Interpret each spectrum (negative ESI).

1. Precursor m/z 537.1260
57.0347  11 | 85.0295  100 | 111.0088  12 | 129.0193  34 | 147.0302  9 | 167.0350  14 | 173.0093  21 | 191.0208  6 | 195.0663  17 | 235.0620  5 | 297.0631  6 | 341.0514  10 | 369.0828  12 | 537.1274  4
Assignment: Ion C24H25O14-, likely [M-H]- of C24H26O14; structure open. Retention 7.4 min. CE 30.
Annotated peaks: 537.1274 C24H25O14- precursor | 369.0828 C16H17O10- | 341.0514 C14H13O10- | 297.0631 C13H13O8- | 235.0620 C12H11O5- | 195.0663 C10H11O4- | 191.0208 C6H7O7- | 173.0093 C6H5O6- | 167.0350 C8H7O4- | 147.0302 C5H7O5- | 129.0193 C5H5O4- | 111.0088 C5H3O3- | 85.0295 C4H5O2- | 57.0347 C3H5O-

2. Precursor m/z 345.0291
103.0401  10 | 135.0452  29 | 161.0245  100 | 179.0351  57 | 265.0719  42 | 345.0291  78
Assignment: C13H13O9S- fits the precursor and fragments; [M-H]- of C13H14O9S. Structure not assigned. Retention 7.5 min. CE 30.
Annotated peaks: 345.0291 C13H13O9S- precursor | 265.0719 C13H13O6- loss of SO3 | 179.0351 C9H7O4- | 161.0245 C9H5O3- | 135.0452 C8H7O2- | 103.0401 C4H7O3-

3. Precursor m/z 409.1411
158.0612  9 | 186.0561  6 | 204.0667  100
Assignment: Composition C22H21N2O6-; not identified further. Class: Indoles and derivatives. Retention 7.5 min. CE 30.
Annotated peaks: 204.0667 C11H10NO3- | 186.0561 C11H8NO2- | 158.0612 C10H8NO-

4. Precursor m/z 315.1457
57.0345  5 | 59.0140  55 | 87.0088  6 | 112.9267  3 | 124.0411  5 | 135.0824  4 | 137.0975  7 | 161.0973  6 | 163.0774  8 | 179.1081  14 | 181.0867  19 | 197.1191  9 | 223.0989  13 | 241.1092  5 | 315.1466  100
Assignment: Best ion formula, uncertain: C15H23O7-. Retention 7.5 min. CE 30.
Annotated peaks: 315.1466 C15H23O7- precursor | 241.1092 C12H17O5- loss of C3H6O2 | 197.1191 C11H17O3- | 181.0867 C10H13O3- | 179.1081 C11H15O2- | 163.0774 C10H11O2- | 161.0973 C11H13O- | 137.0975 C9H13O- | 135.0824 C9H11O- | 87.0088 C3H3O3- | 59.0140 C2H3O2- | 57.0345 C3H5O-

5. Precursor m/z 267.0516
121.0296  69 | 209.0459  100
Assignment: Best ion formula, uncertain: C12H11O7-. Retention 7.6 min. CE 30.
Annotated peaks: 209.0459 C10H9O5- loss of C2H2O2 | 121.0296 C7H5O2-

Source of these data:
Acquired on: Thermo Scientific Q Exactive Plus
